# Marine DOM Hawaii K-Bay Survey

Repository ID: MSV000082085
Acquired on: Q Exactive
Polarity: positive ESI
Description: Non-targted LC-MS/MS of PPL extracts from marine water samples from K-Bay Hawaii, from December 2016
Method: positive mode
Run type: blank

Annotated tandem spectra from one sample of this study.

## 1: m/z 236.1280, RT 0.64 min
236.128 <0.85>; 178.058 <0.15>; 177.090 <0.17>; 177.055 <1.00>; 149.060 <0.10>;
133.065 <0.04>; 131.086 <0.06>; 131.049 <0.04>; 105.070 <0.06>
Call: Ion formula C13H18NO3+; adduct and structure open. (p = 1.00).
Assigned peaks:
- 236.128 precursor
- 177.090 C11H13O2+ (C2H5NO lost)
- 177.055 C10H9O3+ (C3H9N lost)
- 149.060 C9H9O2+ (C4H9NO lost)
- 131.086 C10H11+
- 105.070 C8H9+

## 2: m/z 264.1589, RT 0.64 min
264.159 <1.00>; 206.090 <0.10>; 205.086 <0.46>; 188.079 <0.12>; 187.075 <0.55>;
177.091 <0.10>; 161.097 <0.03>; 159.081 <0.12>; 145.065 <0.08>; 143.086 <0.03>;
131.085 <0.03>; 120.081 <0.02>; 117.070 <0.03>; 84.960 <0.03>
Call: Ion formula C15H22NO3+; adduct and structure open. (p = 0.97).
Assigned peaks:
- 264.159 precursor
- 205.086 C12H13O3+ (C3H9N lost)
- 187.075 C12H11O2+ (C3H11NO lost)
- 177.091 C11H13O2+ (C4H9NO lost)
- 161.097 C11H13O+
- 159.081 C11H11O+
- 145.065 C10H9O+
- 143.086 C11H11+
- 131.085 C10H11+
- 120.081 C8H10N+
- 117.070 C9H9+

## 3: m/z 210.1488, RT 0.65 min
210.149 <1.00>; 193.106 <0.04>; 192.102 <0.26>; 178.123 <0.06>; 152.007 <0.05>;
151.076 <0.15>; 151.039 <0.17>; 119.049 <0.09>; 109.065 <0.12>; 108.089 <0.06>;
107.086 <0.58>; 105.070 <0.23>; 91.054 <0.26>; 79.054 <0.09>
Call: Ion formula C12H20NO2+; adduct and structure open. (p = 1.00).
Assigned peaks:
- 210.149 precursor
- 178.123 C11H16NO+ (CH4O lost)
- 151.076 C9H11O2+ (C3H9N lost)
- 109.065 C7H9O+
- 107.086 C8H11+
- 105.070 C8H9+
- 91.054 C7H7+
- 79.054 C6H7+

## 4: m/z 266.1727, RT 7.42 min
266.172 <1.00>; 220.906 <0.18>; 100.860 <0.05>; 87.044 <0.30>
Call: Likely formula C13H25NO3 ([M+Na]+, ion C13H25NNaO3+). Class: Fatty Acyls. Another ion of the same compound would help confirm this. (p = 0.92).
Assigned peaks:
- 266.172 precursor
- 87.044 C4H7O2+

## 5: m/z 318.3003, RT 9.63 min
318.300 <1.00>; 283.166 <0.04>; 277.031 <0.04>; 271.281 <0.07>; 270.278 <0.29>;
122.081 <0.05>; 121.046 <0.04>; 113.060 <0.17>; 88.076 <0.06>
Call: Ion formula C18H40NO3+; adduct and structure open. Class: Organonitrogen compounds. (p = 0.96).
Assigned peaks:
- 318.300 precursor
- 270.278 C17H36NO+ (CH4O2 lost)
- 122.081 C4H12NO3+
- 113.060 C6H9O2+
- 88.076 C4H10NO+
Possible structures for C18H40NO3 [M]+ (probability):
- 15% CCCCCCCCCCCCCC[N+](O)(CCO)CCO (in silico)
- 5% CCCCCCCCCCCCCC[N+](CO)(CO)CCO (in silico)
- 80% none of these
